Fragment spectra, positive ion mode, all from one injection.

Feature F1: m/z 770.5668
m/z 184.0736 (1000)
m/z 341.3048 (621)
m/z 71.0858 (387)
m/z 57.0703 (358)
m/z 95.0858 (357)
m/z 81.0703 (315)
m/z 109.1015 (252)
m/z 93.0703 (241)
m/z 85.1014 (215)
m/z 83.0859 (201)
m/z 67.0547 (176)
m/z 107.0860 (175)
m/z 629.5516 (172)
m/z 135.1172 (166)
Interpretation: Composition C43H81NO8P+; not identified further. Class: Glycerophospholipids. Confidence 1.00. Retention 13.6 min.
Assigned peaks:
629.5516 C41H73O4+
341.3048 C21H41O3+
184.0736 C5H15NO4P+
135.1172 C10H15+
109.1015 C8H13+
107.0860 C8H11+
95.0858 C7H11+
93.0703 C7H9+
85.1014 C6H13+
83.0859 C6H11+
81.0703 C6H9+
71.0858 C5H11+
67.0547 C5H7+
57.0703 C4H9+

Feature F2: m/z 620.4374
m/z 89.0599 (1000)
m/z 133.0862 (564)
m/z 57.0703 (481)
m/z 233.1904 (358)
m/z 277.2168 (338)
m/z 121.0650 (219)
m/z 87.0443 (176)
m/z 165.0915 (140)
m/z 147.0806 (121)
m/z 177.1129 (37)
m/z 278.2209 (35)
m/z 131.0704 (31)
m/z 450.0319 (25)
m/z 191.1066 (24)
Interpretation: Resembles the [M+NH4]+ spectrum of Nonoxynol-9 (CCCCCCCCCc1ccc(OCCOCCOCCOCCOCCOCCOCCOCCOCCO)cc1, m/z 634.4525); the precursor differs by -CH2. Formula C32H58O10, [M+NH4]+. Most simply one CH2 fewer (demethylated form or lower homolog), position undetermined. The scaffold is a hypothesis. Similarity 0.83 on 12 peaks. Retention 13.6 min.
Assigned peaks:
277.2168 C18H29O2+
233.1904 C16H25O+
191.1066 C12H15O2+
177.1129 C8H17O4+
165.0915 C10H13O2+
147.0806 C10H11O+
133.0862 C6H13O3+
131.0704 C6H11O3+
121.0650 C8H9O+
89.0599 C4H9O2+
87.0443 C4H7O2+
57.0703 C4H9+

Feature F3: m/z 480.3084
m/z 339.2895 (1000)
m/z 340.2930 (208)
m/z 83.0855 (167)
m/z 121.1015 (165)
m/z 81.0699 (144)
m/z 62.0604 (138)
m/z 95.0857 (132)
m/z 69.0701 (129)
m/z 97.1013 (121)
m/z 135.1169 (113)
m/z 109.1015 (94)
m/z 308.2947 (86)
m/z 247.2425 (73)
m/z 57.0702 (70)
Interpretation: Lipid: LPE 18:1 (C23H46NO7P, [M+H]+). Retention 13.6 min.
Assigned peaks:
339.2895 C21H39O3+
308.2947 C20H38NO+
247.2425 C18H31+
135.1169 C10H15+
121.1015 C9H13+
109.1015 C8H13+
97.1013 C7H13+
95.0857 C7H11+
83.0855 C6H11+
81.0699 C6H9+
69.0701 C5H9+
62.0604 C2H8NO+
57.0702 C4H9+

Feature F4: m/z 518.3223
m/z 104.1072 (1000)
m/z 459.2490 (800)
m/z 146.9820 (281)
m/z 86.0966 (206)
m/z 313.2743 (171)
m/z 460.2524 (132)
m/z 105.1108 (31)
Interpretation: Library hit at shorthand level: LPC 16:0 | C24H50NO7P | [M+Na]+. Branching and the place of the chain on the backbone are not determined. (lysophosphatidylcholine). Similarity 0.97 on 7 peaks. Retention 13.7 min.
Assigned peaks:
459.2490 C21H41NaO7P+ loss of C3H9N
313.2743 C19H37O3+
146.9820 C2H5NaO4P+
104.1072 C5H14NO+
86.0966 C5H12N+

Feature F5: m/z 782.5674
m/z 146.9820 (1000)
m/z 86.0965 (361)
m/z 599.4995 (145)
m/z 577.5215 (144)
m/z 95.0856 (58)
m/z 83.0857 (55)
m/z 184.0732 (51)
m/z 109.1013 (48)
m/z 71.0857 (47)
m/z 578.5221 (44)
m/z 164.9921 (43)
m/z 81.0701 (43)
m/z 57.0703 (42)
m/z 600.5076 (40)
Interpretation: [M+Na]+ of PC 34:1, C42H82NO8P. Confidence 0.93. Retention 13.7 min.
Assigned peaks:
577.5215 C37H69O4+
164.9921 C2H7NaO5P+
146.9820 C2H5NaO4P+
109.1013 C8H13+
95.0856 C7H11+
86.0965 C5H12N+
83.0857 C6H11+
81.0701 C6H9+
71.0857 C5H11+
57.0703 C4H9+

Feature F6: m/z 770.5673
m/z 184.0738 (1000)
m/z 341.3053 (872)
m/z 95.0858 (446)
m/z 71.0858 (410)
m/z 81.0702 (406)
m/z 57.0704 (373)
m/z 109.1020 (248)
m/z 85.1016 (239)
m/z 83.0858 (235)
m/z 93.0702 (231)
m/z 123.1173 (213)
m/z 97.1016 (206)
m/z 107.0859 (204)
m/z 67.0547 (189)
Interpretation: Composition C43H81NO8P+; not identified further. Class: Glycerophospholipids. Confidence 1.00. Retention 13.8 min.
Assigned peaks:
341.3053 C21H41O3+
184.0738 C5H15NO4P+
123.1173 C9H15+
109.1020 C8H13+
107.0859 C8H11+
97.1016 C7H13+
95.0858 C7H11+
93.0702 C7H9+
85.1016 C6H13+
83.0858 C6H11+
81.0702 C6H9+
71.0858 C5H11+
67.0547 C5H7+
57.0704 C4H9+

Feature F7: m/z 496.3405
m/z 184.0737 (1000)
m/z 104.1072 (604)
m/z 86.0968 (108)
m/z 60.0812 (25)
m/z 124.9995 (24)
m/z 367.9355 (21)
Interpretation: [M+H]+ of LPC 16:0, C24H50NO7P (rule-based lipid annotation). Retention 13.8 min.
Assigned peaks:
184.0737 C5H15NO4P+
104.1072 C5H14NO+
86.0968 C5H12N+

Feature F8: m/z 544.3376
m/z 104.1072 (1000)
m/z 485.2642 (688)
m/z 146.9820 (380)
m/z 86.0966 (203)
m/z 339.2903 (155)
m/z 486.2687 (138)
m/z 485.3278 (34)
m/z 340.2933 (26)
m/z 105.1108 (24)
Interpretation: C26H52NO7P, seen as [M+Na]+: LPC 18:1. Belongs to lysophosphatidylcholine. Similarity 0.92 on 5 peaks. Retention 13.8 min.
Assigned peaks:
485.2642 C23H43NaO7P+ loss of C3H9N
339.2903 C21H39O3+
146.9820 C2H5NaO4P+
104.1072 C5H14NO+
86.0966 C5H12N+

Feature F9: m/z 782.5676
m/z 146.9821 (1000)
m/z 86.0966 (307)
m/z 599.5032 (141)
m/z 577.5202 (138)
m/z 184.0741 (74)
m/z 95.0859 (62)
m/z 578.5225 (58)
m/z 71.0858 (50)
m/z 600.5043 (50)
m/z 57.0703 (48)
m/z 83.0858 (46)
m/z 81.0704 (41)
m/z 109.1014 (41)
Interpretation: [M+Na]+ of PC 34:1, C42H82NO8P. Confidence 0.93. Retention 13.9 min.
Assigned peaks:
146.9821 C2H5NaO4P+
109.1014 C8H13+
95.0859 C7H11+
86.0966 C5H12N+
83.0858 C6H11+
81.0704 C6H9+
71.0858 C5H11+
57.0703 C4H9+

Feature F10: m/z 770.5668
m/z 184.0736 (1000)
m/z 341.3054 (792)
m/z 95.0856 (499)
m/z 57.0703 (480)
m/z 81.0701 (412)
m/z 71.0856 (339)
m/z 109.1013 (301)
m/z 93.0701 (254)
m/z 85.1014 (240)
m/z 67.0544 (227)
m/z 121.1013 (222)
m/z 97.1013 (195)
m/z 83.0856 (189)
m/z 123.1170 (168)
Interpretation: Composition C43H81NO8P+; not identified further. Class: Glycerophospholipids. Confidence 1.00. Retention 14.0 min.
Assigned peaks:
341.3054 C21H41O3+
184.0736 C5H15NO4P+
123.1170 C9H15+
121.1013 C9H13+
109.1013 C8H13+
97.1013 C7H13+
95.0856 C7H11+
93.0701 C7H9+
85.1014 C6H13+
83.0856 C6H11+
81.0701 C6H9+
71.0856 C5H11+
67.0544 C5H7+
57.0703 C4H9+

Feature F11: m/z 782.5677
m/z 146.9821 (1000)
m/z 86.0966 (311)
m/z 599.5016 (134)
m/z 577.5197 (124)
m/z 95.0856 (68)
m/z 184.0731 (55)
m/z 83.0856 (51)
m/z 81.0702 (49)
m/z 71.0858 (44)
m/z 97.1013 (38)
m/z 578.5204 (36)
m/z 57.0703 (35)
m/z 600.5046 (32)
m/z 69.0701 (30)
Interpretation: [M+Na]+ of PC 34:1, C42H82NO8P. Confidence 0.93. Retention 14.1 min.
Assigned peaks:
599.5016 C37H68NaO4+
146.9821 C2H5NaO4P+
95.0856 C7H11+
86.0966 C5H12N+
83.0856 C6H11+
81.0702 C6H9+
71.0858 C5H11+

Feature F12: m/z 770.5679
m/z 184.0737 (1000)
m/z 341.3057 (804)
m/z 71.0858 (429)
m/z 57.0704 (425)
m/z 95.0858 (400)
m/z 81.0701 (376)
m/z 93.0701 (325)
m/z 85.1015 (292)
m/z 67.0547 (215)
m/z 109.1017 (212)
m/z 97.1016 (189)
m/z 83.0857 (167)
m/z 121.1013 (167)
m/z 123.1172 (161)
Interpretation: Composition C43H81NO8P+; not identified further. Class: Glycerophospholipids. Confidence 1.00. Retention 14.1 min.
Assigned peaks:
341.3057 C21H41O3+
184.0737 C5H15NO4P+
123.1172 C9H15+
121.1013 C9H13+
109.1017 C8H13+
97.1016 C7H13+
95.0858 C7H11+
93.0701 C7H9+
85.1015 C6H13+
83.0857 C6H11+
81.0701 C6H9+
71.0858 C5H11+
67.0547 C5H7+
57.0704 C4H9+

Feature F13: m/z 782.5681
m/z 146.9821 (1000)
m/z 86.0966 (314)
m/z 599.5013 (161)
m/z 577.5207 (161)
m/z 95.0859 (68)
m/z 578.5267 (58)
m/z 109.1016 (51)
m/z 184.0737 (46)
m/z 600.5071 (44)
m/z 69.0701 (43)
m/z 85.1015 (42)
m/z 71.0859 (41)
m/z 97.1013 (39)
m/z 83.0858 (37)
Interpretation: [M+Na]+ of PC 34:1, C42H82NO8P. Confidence 0.93. Retention 14.2 min.
Assigned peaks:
599.5013 C37H68NaO4+
577.5207 C37H69O4+
146.9821 C2H5NaO4P+
109.1016 C8H13+
95.0859 C7H11+
86.0966 C5H12N+
85.1015 C6H13+
71.0859 C5H11+
69.0701 C5H9+

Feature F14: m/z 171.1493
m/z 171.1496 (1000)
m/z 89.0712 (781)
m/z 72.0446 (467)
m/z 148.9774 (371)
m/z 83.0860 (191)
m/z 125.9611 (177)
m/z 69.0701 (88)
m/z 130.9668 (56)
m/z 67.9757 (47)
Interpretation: Ion C9H19N2O+, likely [M+H]+ of C9H18N2O; structure open. Confidence 0.91. Retention 14.2 min.
Assigned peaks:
171.1496 C9H19N2O+ (precursor)
89.0712 C3H9N2O+ loss of C6H10
83.0860 C6H11+ loss of C3H8N2O
72.0446 C3H6NO+ loss of C6H13N
69.0701 C5H9+
Chance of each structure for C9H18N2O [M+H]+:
3-Cyclohexyl-1,1-dimethylurea, CN(C)C(=O)NC1CCCCC1 (47%)
not listed (53%)

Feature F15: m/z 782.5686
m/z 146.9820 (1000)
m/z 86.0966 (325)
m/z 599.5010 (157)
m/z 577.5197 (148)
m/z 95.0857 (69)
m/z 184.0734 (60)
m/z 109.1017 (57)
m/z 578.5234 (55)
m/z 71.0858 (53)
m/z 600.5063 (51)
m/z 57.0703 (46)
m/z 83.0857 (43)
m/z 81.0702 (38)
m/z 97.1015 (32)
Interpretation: [M+Na]+ of PC 34:1, C42H82NO8P. Confidence 0.93. Retention 14.4 min.
Assigned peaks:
599.5010 C37H68NaO4+
146.9820 C2H5NaO4P+
109.1017 C8H13+
95.0857 C7H11+
86.0966 C5H12N+
83.0857 C6H11+
71.0858 C5H11+
57.0703 C4H9+

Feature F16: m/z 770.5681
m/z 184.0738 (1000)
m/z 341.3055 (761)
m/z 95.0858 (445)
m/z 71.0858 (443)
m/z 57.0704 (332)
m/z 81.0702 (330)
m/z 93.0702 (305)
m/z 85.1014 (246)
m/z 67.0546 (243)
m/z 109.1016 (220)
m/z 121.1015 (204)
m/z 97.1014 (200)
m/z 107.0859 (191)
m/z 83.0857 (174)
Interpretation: Composition C43H81NO8P+; not identified further. Class: Glycerophospholipids. Confidence 1.00. Retention 14.5 min.
Assigned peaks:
341.3055 C21H41O3+
184.0738 C5H15NO4P+
121.1015 C9H13+
109.1016 C8H13+
107.0859 C8H11+
97.1014 C7H13+
95.0858 C7H11+
93.0702 C7H9+
85.1014 C6H13+
83.0857 C6H11+
81.0702 C6H9+
71.0858 C5H11+
67.0546 C5H7+
57.0704 C4H9+

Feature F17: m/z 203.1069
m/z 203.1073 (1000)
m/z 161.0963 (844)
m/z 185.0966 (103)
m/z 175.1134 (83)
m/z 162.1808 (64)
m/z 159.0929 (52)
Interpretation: Ion C13H15O2+, likely [M+H]+ of C13H14O2; structure open. Confidence 0.92. Retention 14.5 min.
Assigned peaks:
203.1073 C13H15O2+ (precursor)
185.0966 C13H13O+ loss of H2O
161.0963 C11H13O+ loss of C2H2O
Chance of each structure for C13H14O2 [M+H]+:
octadecanoyl-[ACP], C=C(C)C1Cc2cc(C(C)=O)ccc2O1 (30%)
CC(=O)c1ccc2c(c1)C=CC(C)(C)O2 (7%)
not listed (63%)

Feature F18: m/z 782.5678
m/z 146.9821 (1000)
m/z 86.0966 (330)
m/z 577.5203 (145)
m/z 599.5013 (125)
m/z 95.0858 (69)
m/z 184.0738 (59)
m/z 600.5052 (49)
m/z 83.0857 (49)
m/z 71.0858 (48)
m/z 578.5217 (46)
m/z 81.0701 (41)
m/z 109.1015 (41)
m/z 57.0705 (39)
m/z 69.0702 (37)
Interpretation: [M+Na]+ of PC 34:1, C42H82NO8P. Confidence 0.93. Retention 14.6 min.
Assigned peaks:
599.5013 C37H68NaO4+
146.9821 C2H5NaO4P+
109.1015 C8H13+
95.0858 C7H11+
86.0966 C5H12N+
83.0857 C6H11+
81.0701 C6H9+
71.0858 C5H11+

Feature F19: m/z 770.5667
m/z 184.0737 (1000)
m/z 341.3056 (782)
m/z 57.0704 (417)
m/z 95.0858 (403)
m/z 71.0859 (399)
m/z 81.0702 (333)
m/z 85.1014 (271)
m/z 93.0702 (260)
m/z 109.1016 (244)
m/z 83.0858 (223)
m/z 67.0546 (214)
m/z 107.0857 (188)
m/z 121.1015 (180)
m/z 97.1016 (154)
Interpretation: Composition C43H81NO8P+; not identified further. Class: Glycerophospholipids. Confidence 1.00. Retention 14.7 min.
Assigned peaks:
341.3056 C21H41O3+
184.0737 C5H15NO4P+
121.1015 C9H13+
109.1016 C8H13+
107.0857 C8H11+
97.1016 C7H13+
95.0858 C7H11+
93.0702 C7H9+
85.1014 C6H13+
83.0858 C6H11+
81.0702 C6H9+
71.0859 C5H11+
67.0546 C5H7+
57.0704 C4H9+

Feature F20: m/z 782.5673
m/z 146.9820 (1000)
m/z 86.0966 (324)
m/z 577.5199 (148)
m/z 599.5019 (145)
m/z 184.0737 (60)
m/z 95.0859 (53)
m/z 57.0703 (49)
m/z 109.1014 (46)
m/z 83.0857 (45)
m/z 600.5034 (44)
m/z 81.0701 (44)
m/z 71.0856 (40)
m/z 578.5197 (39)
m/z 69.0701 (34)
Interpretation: [M+Na]+ of PC 34:1, C42H82NO8P. Confidence 0.93. Retention 14.8 min.
Assigned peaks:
599.5019 C37H68NaO4+
146.9820 C2H5NaO4P+
109.1014 C8H13+
95.0859 C7H11+
86.0966 C5H12N+
83.0857 C6H11+
81.0701 C6H9+
57.0703 C4H9+

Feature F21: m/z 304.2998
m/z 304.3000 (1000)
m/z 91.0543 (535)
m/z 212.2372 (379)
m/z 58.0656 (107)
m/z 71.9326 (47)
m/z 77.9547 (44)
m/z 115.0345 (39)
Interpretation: [M]+ of C21H38N: Benzododecinium, CCCCCCCCCCCC[N+](C)(C)Cc1ccccc1, or an isomer much like it. Class: Benzene and substituted derivatives. Confidence 0.95. Retention 14.8 min.
Assigned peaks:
304.3000 C21H38N+ (precursor)
212.2372 C14H30N+ loss of C7H8
91.0543 C7H7+
58.0656 C3H8N+
Chance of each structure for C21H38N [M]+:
Benzododecinium, CCCCCCCCCCCC[N+](C)(C)Cc1ccccc1 (95%)
not listed (5%)

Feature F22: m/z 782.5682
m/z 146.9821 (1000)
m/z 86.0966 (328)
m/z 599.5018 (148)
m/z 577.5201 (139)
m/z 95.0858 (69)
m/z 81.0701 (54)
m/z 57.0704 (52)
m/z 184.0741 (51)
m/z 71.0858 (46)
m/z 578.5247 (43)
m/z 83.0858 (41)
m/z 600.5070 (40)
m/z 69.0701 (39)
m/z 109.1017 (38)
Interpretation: [M+Na]+ of PC 34:1, C42H82NO8P. Confidence 0.93. Retention 15.0 min.
Assigned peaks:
599.5018 C37H68NaO4+
146.9821 C2H5NaO4P+
95.0858 C7H11+
86.0966 C5H12N+
83.0858 C6H11+
81.0701 C6H9+
71.0858 C5H11+
57.0704 C4H9+

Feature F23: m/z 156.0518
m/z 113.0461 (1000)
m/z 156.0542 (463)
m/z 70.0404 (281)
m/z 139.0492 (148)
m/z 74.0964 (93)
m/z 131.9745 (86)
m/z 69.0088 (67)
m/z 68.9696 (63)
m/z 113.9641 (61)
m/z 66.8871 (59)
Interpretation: Ion C4H6N5O2+, likely [M+H]+ of C4H5N5O2; structure open. Confidence 0.97. Retention 15.0 min.
Assigned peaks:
69.0088 C2HN2O+ loss of C2H5N3O
Chance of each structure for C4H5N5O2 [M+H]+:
2,4-diamino-5-nitroso-1H-pyrimidin-6-one, Nc1nc(N)c(N=O)c(=O)[nH]1 (30%)
O=C1NC(=O)N2NC=NC2N1 (10%)
not listed (60%)

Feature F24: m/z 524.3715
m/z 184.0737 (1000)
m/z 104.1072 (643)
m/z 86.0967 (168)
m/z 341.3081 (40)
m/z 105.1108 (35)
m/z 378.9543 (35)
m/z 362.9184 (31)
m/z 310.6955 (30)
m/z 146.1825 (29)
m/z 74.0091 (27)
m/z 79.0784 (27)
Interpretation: Lipid: LPC 18:0 (C26H54NO7P, [M+H]+). Retention 15.0 min.
Assigned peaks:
184.0737 C5H15NO4P+
104.1072 C5H14NO+
86.0967 C5H12N+

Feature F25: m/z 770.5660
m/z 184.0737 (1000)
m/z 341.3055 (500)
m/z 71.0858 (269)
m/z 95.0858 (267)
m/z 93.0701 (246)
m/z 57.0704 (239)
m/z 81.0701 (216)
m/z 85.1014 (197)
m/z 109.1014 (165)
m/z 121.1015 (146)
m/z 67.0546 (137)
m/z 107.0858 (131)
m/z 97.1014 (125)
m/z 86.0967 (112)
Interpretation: Composition C43H81NO8P+; not identified further. Class: Glycerophospholipids. Confidence 1.00. Retention 15.0 min.
Assigned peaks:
341.3055 C21H41O3+
184.0737 C5H15NO4P+
121.1015 C9H13+
109.1014 C8H13+
107.0858 C8H11+
97.1014 C7H13+
95.0858 C7H11+
93.0701 C7H9+
86.0967 C5H12N+
85.1014 C6H13+
81.0701 C6H9+
71.0858 C5H11+
67.0546 C5H7+
57.0704 C4H9+

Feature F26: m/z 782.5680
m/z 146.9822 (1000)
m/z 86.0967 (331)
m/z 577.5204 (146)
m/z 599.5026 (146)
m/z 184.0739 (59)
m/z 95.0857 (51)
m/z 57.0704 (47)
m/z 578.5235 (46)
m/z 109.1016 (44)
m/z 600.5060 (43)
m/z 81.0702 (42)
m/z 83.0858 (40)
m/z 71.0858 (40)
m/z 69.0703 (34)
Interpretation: [M+Na]+ of PC 34:1, C42H82NO8P. Confidence 0.93. Retention 15.1 min.
Assigned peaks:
577.5204 C37H69O4+
146.9822 C2H5NaO4P+
109.1016 C8H13+
95.0857 C7H11+
86.0967 C5H12N+
83.0858 C6H11+
81.0702 C6H9+
71.0858 C5H11+
57.0704 C4H9+

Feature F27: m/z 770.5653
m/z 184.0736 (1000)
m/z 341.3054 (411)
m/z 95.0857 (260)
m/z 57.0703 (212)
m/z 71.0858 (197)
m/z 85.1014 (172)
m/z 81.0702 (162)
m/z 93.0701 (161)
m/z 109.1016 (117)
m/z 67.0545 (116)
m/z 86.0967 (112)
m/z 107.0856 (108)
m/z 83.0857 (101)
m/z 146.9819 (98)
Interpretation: Composition C43H81NO8P+; not identified further. Class: Glycerophospholipids. Confidence 1.00. Retention 15.2 min.
Assigned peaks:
341.3054 C21H41O3+
184.0736 C5H15NO4P+
109.1016 C8H13+
107.0856 C8H11+
95.0857 C7H11+
93.0701 C7H9+
86.0967 C5H12N+
85.1014 C6H13+
83.0857 C6H11+
81.0702 C6H9+
71.0858 C5H11+
67.0545 C5H7+
57.0703 C4H9+

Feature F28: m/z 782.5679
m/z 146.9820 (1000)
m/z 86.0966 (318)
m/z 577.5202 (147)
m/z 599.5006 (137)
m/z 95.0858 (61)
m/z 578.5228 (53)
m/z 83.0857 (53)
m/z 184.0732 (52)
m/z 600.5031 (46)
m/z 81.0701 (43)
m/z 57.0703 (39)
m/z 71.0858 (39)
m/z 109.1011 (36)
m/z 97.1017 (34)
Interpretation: [M+Na]+ of PC 34:1, C42H82NO8P. Confidence 0.93. Retention 15.3 min.
Assigned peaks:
599.5006 C37H68NaO4+
146.9820 C2H5NaO4P+
95.0858 C7H11+
86.0966 C5H12N+
83.0857 C6H11+
81.0701 C6H9+

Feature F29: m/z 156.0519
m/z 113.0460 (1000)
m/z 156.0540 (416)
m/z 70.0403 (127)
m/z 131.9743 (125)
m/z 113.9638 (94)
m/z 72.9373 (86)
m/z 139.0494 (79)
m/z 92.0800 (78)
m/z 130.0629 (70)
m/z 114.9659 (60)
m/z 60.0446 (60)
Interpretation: Ion C4H6N5O2+, likely [M+H]+ of C4H5N5O2; structure open. Confidence 0.95. Retention 15.3 min.
Assigned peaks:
60.0446 C2H6NO+ loss of C2N4O
Chance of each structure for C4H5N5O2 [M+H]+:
2,4-diamino-5-nitroso-1H-pyrimidin-6-one, Nc1nc(N)c(N=O)c(=O)[nH]1 (30%)
O=C1NC(=O)N2NC=NC2N1 (10%)
not listed (60%)

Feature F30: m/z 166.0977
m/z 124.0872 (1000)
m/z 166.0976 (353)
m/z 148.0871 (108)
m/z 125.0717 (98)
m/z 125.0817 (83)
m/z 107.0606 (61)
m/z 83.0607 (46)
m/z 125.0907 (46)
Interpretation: Ion C8H12N3O+, likely [M+H]+ of C8H11N3O; structure open. Confidence 0.89. Retention 15.3 min.
Assigned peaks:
166.0976 C8H12N3O+ (precursor)
148.0871 C8H10N3+ loss of H2O
125.0717 C6H9N2O+ loss of C2H3N
124.0872 C6H10N3+ loss of C2H2O
107.0606 C6H7N2+ loss of C2H5NO
83.0607 C4H7N2+ loss of C4H5NO
Chance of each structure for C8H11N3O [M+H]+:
N-(2,5-dimethylpyrimidin-4-yl)acetamide, CC(=O)Nc1nc(C)ncc1C (in silico) (9%)
CC(=O)Nc1cnc(C)nc1C (in silico) (4%)
CC(=O)Nc1nc(C)cnc1C (in silico) (4%)
not listed (83%)

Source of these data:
Run type: pooled QC
Method: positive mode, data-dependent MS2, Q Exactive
Data set: Metabolomics Workbench ST000288 - GNPS - Metabolomic profiling of AML Cell Lines
